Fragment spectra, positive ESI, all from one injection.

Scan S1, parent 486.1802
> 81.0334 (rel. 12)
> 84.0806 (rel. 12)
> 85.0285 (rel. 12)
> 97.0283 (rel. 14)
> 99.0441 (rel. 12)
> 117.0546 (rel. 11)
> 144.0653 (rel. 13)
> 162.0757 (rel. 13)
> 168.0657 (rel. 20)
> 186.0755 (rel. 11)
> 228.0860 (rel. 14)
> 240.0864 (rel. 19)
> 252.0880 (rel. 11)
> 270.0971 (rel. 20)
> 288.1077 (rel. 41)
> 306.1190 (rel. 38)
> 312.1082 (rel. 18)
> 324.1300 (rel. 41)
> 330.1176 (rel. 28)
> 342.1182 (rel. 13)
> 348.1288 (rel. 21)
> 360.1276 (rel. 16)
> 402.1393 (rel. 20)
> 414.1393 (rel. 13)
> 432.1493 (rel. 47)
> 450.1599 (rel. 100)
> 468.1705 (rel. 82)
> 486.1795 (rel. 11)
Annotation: Composition C18H32NO14+; not identified further. It comes off at 0.7 min.
Annotated peaks: 486.1795 precursor | 468.1705 C18H30NO13+ | 450.1599 C18H28NO12+ | 432.1493 C18H26NO11+ | 414.1393 C18H24NO10+ | 402.1393 C17H24NO10+ | 348.1288 C14H22NO9+ | 342.1182 C15H20NO8+ | 306.1190 C12H20NO8+ | 288.1077 C12H18NO7+ | 240.0864 C11H14NO5+ | 228.0860 C10H14NO5+ | 186.0755 C8H12NO4+ | 168.0657 C8H10NO3+ | 162.0757 C6H12NO4+ | 144.0653 C6H10NO3+ | 117.0546 C5H9O3+ | 99.0441 C5H7O2+ | 97.0283 C5H5O2+ | 85.0285 C4H5O2+ | 84.0806 C5H10N+ | 81.0334 C5H5O+

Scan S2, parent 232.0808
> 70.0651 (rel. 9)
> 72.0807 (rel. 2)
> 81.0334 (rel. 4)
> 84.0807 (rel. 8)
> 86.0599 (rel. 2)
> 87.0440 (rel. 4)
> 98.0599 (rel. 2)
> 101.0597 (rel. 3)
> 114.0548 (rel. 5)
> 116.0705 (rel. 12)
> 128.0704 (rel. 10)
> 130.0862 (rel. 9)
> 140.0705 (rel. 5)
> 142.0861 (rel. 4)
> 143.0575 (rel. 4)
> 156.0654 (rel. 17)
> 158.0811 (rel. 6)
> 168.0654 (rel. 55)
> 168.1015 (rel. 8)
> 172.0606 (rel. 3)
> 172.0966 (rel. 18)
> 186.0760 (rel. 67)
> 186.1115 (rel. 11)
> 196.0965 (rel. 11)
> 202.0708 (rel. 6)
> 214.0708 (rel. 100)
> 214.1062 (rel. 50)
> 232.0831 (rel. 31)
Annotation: Likely formula C9H13NO6 ([M+H]+, ion C9H14NO6+). Class: Carboxylic acids and derivatives. It comes off at 0.7 min.
Annotated peaks: 232.0831 precursor | 214.0708 C9H12NO5+ | 202.0708 C8H12NO5+ | 186.0760 C8H12NO4+ | 168.0654 C8H10NO3+ | 158.0811 C7H12NO3+ | 156.0654 C7H10NO3+ | 140.0705 C7H10NO2+ | 130.0862 C6H12NO2+ | 128.0704 C6H10NO2+ | 116.0705 C5H10NO2+ | 114.0548 C5H8NO2+ | 87.0440 C4H7O2+ | 84.0807 C5H10N+ | 70.0651 C4H8N+

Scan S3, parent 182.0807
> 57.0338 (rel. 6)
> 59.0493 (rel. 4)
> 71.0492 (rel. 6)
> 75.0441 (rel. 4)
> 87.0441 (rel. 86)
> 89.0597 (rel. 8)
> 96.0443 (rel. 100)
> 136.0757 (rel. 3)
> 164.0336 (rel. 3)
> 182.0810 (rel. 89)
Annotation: Composition C9H12NO3+; not identified further. It comes off at 0.7 min.
Annotated peaks: 182.0810 precursor | 96.0443 C5H6NO+ | 89.0597 C4H9O2+ | 87.0441 C4H7O2+ | 71.0492 C4H7O+ | 57.0338 C3H5O+

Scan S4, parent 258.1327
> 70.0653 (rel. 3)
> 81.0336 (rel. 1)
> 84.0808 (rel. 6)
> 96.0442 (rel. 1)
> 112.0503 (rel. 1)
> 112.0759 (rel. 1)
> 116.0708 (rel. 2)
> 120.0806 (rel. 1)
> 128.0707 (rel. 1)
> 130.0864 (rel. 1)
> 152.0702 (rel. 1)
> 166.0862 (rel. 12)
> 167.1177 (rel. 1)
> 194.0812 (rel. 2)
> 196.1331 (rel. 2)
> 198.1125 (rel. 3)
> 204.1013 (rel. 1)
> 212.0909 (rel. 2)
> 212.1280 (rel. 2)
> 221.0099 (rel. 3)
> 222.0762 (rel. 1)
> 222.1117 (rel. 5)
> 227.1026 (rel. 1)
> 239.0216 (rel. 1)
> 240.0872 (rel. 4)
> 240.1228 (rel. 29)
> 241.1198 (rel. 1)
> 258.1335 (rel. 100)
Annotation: Likely formula C12H19NO5 ([M+H]+, ion C12H20NO5+). It comes off at 0.7 min.
Annotated peaks: 258.1335 precursor | 240.1228 C12H18NO4+ | 222.1117 C12H16NO3+ | 212.1280 C11H18NO3+ | 212.0909 C10H14NO4+ | 198.1125 C10H16NO3+ | 196.1331 C11H18NO2+ | 194.0812 C10H12NO3+ | 166.0862 C9H12NO2+ | 116.0708 C5H10NO2+ | 84.0808 C5H10N+ | 70.0653 C4H8N+

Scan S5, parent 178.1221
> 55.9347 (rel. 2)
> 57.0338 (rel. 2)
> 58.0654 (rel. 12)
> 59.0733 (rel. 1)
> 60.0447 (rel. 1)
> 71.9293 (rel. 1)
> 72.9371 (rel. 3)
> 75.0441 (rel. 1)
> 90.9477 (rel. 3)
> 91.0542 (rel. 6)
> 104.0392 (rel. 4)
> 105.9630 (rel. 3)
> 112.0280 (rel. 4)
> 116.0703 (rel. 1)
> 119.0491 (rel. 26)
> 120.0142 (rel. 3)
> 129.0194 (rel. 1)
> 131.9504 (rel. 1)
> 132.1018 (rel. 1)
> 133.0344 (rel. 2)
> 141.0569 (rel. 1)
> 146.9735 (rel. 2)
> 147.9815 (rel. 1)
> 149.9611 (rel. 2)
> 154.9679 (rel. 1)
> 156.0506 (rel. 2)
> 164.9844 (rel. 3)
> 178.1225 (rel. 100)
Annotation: Likely formula C11H15NO ([M+H]+, ion C11H16NO+). It comes off at 0.7 min.
Annotated peaks: 178.1225 precursor | 119.0491 C8H7O+ | 91.0542 C7H7+ | 60.0447 C2H6NO+ | 58.0654 C3H8N+ | 57.0338 C3H5O+

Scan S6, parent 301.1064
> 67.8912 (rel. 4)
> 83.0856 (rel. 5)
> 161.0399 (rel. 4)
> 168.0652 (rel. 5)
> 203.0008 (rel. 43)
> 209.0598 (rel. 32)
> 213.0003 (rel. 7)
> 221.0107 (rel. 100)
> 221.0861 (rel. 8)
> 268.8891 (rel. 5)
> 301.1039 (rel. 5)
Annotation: No annotation. It comes off at 0.8 min.

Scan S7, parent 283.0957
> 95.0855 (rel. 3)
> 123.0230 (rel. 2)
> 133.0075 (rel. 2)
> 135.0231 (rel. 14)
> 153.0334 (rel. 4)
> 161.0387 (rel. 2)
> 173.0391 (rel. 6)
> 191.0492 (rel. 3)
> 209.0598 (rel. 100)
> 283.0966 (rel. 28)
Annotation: Formula only (level 4): ion C17H15O4+; adduct uncertain. It comes off at 0.9 min.
Annotated peaks: 283.0966 precursor | 209.0598 C14H9O2+

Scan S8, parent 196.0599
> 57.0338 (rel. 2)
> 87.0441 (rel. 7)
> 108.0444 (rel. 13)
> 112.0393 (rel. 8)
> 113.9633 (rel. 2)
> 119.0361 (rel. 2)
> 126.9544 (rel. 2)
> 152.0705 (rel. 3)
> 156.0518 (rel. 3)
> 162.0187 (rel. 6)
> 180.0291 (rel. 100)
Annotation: Tentative composition C9H10NO4+. It comes off at 1.6 min.
Annotated peaks: 180.0291 C8H6NO4+ | 112.0393 C5H6NO2+ | 108.0444 C6H6NO+ | 87.0441 C4H7O2+

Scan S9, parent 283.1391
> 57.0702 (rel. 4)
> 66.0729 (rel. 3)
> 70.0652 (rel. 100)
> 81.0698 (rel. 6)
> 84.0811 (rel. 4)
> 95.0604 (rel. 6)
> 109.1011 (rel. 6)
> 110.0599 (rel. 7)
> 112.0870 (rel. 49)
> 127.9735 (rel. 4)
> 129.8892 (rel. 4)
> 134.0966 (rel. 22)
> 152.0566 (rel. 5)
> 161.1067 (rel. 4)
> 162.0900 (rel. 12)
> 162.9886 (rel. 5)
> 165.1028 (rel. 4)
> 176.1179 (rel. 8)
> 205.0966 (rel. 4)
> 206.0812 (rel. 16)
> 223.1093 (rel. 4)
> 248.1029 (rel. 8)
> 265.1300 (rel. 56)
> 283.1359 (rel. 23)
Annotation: Likely formula C12H18N4O4 ([M+H]+, ion C12H19N4O4+). Class: Carboxylic acids and derivatives. It comes off at 2.1 min.
Chance of each structure for C12H18N4O4 [M+H]+: N=C(N)NCCCC(C(=O)O)n1c(C=O)ccc1CO (in silico) 13% | NC(N)=NCCCC(N=Cc1ccc(CO)o1)C(=O)O 9% | other 78%
Annotated peaks: 265.1300 C12H17N4O3+ | 248.1029 C12H14N3O3+ | 206.0812 C11H12NO3+ | 176.1179 C10H14N3+ | 162.0900 C8H10N4+• | 161.1067 C10H13N2+ | 134.0966 C9H12N+ | 112.0870 C5H10N3+ | 110.0599 C6H8NO+ | 109.1011 C8H13+ | 95.0604 C5H7N2+ | 84.0811 C5H10N+ | 81.0698 C6H9+ | 70.0652 C4H8N+ | 57.0702 C4H9+

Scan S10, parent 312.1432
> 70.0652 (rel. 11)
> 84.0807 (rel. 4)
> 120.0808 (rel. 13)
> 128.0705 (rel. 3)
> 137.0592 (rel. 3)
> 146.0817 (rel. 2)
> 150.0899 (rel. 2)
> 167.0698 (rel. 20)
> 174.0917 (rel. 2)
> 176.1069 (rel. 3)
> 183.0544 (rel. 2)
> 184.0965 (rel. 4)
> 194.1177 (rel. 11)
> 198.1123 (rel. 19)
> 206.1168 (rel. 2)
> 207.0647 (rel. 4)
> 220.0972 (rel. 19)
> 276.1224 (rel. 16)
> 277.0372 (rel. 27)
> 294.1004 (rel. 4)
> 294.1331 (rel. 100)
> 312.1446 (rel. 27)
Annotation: C15H22NO6+ fits the precursor and fragments; [M+H]+ of C15H21NO6. Structure not assigned. It comes off at 2.1 min.
Annotated peaks: 312.1446 precursor | 294.1331 C15H20NO5+ | 276.1224 C15H18NO4+ | 220.0972 C12H14NO3+ | 198.1123 C10H16NO3+ | 194.1177 C11H16NO2+ | 167.0698 C9H11O3+ | 120.0808 C8H10N+ | 84.0807 C5H10N+ | 70.0652 C4H8N+

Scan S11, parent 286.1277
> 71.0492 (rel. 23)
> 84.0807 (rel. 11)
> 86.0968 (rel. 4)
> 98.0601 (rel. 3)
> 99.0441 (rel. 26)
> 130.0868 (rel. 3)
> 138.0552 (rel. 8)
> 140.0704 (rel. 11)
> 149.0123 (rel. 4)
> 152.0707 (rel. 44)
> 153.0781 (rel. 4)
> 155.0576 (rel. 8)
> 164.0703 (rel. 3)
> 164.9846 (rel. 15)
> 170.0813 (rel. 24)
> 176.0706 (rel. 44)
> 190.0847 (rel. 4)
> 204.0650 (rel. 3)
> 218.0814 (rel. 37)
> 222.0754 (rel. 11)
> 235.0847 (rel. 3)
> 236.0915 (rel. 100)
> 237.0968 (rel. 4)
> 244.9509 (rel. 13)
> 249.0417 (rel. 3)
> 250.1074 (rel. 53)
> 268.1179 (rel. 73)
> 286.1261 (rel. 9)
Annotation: Likely formula C13H19NO6 ([M+H]+, ion C13H20NO6+). It comes off at 2.5 min.
Chance of each structure for C13H19NO6 [M+H]+: COC1=C(N2C(=O)CCC2CO)CC(O)(CO)CC1=O 10% | other 90%
Annotated peaks: 286.1261 precursor | 268.1179 C13H18NO5+ | 250.1074 C13H16NO4+ | 236.0915 C12H14NO4+ | 222.0754 C11H12NO4+ | 218.0814 C12H12NO3+ | 176.0706 C10H10NO2+ | 170.0813 C8H12NO3+ | 152.0707 C8H10NO2+ | 140.0704 C7H10NO2+ | 138.0552 C7H8NO2+ | 99.0441 C5H7O2+ | 86.0968 C5H12N+ | 84.0807 C5H10N+ | 71.0492 C4H7O+

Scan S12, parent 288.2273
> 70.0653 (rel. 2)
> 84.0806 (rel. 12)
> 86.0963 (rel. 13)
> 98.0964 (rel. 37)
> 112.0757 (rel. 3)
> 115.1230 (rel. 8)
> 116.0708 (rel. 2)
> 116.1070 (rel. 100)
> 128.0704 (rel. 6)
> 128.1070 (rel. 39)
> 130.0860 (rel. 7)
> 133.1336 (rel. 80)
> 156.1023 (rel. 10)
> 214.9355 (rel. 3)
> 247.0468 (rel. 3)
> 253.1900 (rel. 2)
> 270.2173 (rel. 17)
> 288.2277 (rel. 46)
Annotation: Likely formula C14H29N3O3 ([M+H]+, ion C14H30N3O3+). Class: Carboxylic acids and derivatives. It comes off at 2.6 min.
Annotated peaks: 288.2277 precursor | 270.2173 C14H28N3O2+ | 156.1023 C8H14NO2+ | 133.1336 C6H17N2O+ | 130.0860 C6H12NO2+ | 128.1070 C7H14NO+ | 128.0704 C6H10NO2+ | 116.1070 C6H14NO+ | 115.1230 C6H15N2+ | 98.0964 C6H12N+ | 86.0963 C5H12N+ | 84.0806 C5H10N+

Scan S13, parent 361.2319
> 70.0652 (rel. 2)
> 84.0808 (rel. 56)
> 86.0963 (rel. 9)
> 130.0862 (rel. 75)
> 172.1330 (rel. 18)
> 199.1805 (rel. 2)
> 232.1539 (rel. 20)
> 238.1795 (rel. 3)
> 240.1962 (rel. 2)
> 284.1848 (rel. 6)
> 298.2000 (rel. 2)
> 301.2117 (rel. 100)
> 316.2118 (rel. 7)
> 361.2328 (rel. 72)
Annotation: Likely formula C17H32N2O6 ([M+H]+, ion C17H33N2O6+). Class: Carboxylic acids and derivatives. It comes off at 2.7 min.
Annotated peaks: 361.2328 precursor | 316.2118 C16H30NO5+ | 301.2117 C15H29N2O4+ | 284.1848 C15H26NO4+ | 232.1539 C11H22NO4+ | 172.1330 C9H18NO2+ | 130.0862 C6H12NO2+ | 86.0963 C5H12N+ | 84.0808 C5H10N+

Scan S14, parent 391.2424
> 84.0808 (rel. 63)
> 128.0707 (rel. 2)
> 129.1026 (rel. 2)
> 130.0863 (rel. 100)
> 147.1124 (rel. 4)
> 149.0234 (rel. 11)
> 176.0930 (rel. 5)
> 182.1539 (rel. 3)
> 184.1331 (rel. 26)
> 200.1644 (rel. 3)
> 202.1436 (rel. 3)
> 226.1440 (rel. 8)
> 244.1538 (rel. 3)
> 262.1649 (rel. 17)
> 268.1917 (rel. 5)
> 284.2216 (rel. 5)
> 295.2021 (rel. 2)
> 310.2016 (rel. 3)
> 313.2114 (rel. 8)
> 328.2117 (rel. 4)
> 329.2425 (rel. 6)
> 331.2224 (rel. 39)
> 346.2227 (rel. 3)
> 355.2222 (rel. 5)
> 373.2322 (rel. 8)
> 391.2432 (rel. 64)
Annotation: Likely formula C18H34N2O7 ([M+H]+, ion C18H35N2O7+). Class: Carboxylic acids and derivatives. It comes off at 2.7 min.
Annotated peaks: 391.2432 precursor | 373.2322 C18H33N2O6+ | 355.2222 C18H31N2O5+ | 331.2224 C16H31N2O5+ | 329.2425 C17H33N2O4+ | 328.2117 C17H30NO5+ | 313.2114 C16H29N2O4+ | 284.2216 C16H30NO3+ | 262.1649 C12H24NO5+ | 226.1440 C12H20NO3+ | 184.1331 C10H18NO2+ | 149.0234 C8H5O3+ | 147.1124 C6H15N2O2+ | 130.0863 C6H12NO2+ | 84.0808 C5H10N+

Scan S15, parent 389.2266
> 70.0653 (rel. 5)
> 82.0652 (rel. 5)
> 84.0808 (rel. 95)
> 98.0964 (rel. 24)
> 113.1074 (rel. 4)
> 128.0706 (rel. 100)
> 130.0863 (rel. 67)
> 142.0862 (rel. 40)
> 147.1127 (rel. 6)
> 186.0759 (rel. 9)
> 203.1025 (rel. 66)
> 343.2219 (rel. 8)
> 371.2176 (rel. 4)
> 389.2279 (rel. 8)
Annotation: Likely formula C18H32N2O7 ([M+H]+, ion C18H33N2O7+). Class: Carboxylic acids and derivatives. It comes off at 2.8 min.
Annotated peaks: 389.2279 precursor | 371.2176 C18H31N2O6+ | 343.2219 C17H31N2O5+ | 203.1025 C8H15N2O4+ | 186.0759 C8H12NO4+ | 147.1127 C6H15N2O2+ | 142.0862 C7H12NO2+ | 130.0863 C6H12NO2+ | 128.0706 C6H10NO2+ | 98.0964 C6H12N+ | 84.0808 C5H10N+ | 82.0652 C5H8N+ | 70.0653 C4H8N+

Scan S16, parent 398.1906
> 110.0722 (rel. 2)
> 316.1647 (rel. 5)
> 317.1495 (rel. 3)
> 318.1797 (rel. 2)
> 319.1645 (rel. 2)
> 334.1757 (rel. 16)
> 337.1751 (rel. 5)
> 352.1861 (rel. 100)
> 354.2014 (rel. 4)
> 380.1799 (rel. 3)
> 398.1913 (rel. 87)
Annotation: Tentative composition C18H28N3O7+. It comes off at 2.9 min.
Annotated peaks: 398.1913 precursor | 352.1861 C17H26N3O5+ | 337.1751 C17H25N2O5+ | 334.1757 C17H24N3O4+ | 316.1647 C17H22N3O3+

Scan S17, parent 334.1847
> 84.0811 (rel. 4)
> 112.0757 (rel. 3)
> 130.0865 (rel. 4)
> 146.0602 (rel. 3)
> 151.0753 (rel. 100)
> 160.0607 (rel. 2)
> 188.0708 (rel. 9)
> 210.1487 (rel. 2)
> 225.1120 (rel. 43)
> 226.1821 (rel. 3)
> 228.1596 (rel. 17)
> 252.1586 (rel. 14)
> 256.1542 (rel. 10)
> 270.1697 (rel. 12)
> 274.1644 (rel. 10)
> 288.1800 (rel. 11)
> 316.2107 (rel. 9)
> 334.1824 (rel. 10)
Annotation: Tentative composition C15H28NO7+. It comes off at 3.0 min.
Annotated peaks: 334.1824 precursor | 288.1800 C14H26NO5+ | 274.1644 C13H24NO5+ | 270.1697 C14H24NO4+ | 256.1542 C13H22NO4+ | 252.1586 C14H22NO3+ | 228.1596 C12H22NO3+ | 225.1120 C12H17O4+ | 151.0753 C9H11O2+ | 84.0811 C5H10N+

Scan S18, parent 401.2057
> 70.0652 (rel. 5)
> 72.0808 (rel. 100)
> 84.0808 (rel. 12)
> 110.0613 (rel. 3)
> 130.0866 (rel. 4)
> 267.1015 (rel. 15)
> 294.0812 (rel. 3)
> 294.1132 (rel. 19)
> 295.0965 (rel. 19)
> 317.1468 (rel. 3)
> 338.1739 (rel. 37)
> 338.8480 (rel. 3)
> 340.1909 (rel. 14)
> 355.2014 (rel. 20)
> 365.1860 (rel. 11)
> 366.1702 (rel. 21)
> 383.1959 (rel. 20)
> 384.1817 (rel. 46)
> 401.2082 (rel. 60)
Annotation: Likely formula C22H28N2O5 ([M+H]+, ion C22H29N2O5+). It comes off at 3.2 min.
Annotated peaks: 401.2082 precursor | 384.1817 C22H26NO5+ | 383.1959 C22H27N2O4+ | 366.1702 C22H24NO4+ | 365.1860 C22H25N2O3+ | 355.2014 C21H27N2O3+ | 340.1909 C21H26NO3+ | 267.1015 C17H15O3+ | 130.0866 C6H12NO2+ | 84.0808 C5H10N+ | 72.0808 C4H10N+ | 70.0652 C4H8N+

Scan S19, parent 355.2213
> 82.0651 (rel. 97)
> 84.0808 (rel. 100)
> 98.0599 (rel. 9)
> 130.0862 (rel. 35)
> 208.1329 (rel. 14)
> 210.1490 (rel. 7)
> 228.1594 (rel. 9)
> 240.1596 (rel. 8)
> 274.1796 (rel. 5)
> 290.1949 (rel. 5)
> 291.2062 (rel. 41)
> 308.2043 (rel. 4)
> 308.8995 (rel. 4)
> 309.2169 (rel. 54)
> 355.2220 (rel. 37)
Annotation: Tentative composition C18H31N2O5+. Another ion of the same compound would help confirm this. It comes off at 3.3 min.
Annotated peaks: 355.2220 precursor | 309.2169 C17H29N2O3+ | 291.2062 C17H27N2O2+ | 274.1796 C17H24NO2+ | 240.1596 C13H22NO3+ | 228.1594 C12H22NO3+ | 210.1490 C12H20NO2+ | 208.1329 C12H18NO2+ | 130.0862 C6H12NO2+ | 98.0599 C5H8NO+ | 84.0808 C5H10N+ | 82.0651 C5H8N+

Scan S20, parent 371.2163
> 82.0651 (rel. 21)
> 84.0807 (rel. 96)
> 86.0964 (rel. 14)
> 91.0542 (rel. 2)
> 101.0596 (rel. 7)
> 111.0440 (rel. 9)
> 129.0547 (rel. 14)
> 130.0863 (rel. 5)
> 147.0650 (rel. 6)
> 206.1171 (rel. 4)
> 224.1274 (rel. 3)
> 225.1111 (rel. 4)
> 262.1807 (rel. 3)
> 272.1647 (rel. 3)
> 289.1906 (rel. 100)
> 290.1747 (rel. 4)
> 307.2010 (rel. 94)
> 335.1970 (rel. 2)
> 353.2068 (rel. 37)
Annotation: Composition C18H31N2O6+; not identified further. It comes off at 3.3 min.
Annotated peaks: 353.2068 C18H29N2O5+ | 307.2010 C17H27N2O3+ | 290.1747 C17H24NO3+ | 289.1906 C17H25N2O2+ | 147.0650 C6H11O4+ | 130.0863 C6H12NO2+ | 129.0547 C6H9O3+ | 111.0440 C6H7O2+ | 101.0596 C5H9O2+ | 86.0964 C5H12N+ | 84.0807 C5H10N+ | 82.0651 C5H8N+

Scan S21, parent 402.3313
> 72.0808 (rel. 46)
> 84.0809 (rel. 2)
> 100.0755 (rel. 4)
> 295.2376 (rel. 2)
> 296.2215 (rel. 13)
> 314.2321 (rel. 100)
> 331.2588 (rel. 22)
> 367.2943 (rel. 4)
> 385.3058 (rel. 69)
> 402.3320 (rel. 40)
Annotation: Likely formula C21H43N3O4 ([M+H]+, ion C21H44N3O4+). It comes off at 3.5 min.
Chance of each structure for C21H43N3O4 [M+H]+: NCCCCNCCCNC(=O)CC(O)CCCCCCCCCCC(=O)O (in silico) 7% | NCCCNCCCCNC(=O)CC(O)CCCCCCCCCCC(=O)O (in silico) 4% | other 89%
Annotated peaks: 402.3320 precursor | 385.3058 C21H41N2O4+ | 331.2588 C17H35N2O4+ | 314.2321 C17H32NO4+ | 72.0808 C4H10N+

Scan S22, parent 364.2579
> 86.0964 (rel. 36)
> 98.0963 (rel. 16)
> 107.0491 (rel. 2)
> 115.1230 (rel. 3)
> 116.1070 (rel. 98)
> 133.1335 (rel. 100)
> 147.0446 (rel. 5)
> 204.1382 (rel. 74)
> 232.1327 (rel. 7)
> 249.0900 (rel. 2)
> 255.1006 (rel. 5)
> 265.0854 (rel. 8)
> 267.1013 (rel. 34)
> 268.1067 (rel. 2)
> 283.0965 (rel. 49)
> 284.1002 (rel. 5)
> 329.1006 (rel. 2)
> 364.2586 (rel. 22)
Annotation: Likely formula C20H33N3O3 ([M+H]+, ion C20H34N3O3+). It comes off at 3.6 min.
Annotated peaks: 364.2586 precursor | 232.1327 C14H18NO2+ | 204.1382 C13H18NO+ | 147.0446 C9H7O2+ | 133.1335 C6H17N2O+ | 116.1070 C6H14NO+ | 98.0963 C6H12N+ | 86.0964 C5H12N+

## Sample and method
Organism: Elephas maximus
Acquired on: Q Exactive
Extract: 50% methanol
Material: feces
Method: LC-MS/MS, Q Exactive, DDA
Project: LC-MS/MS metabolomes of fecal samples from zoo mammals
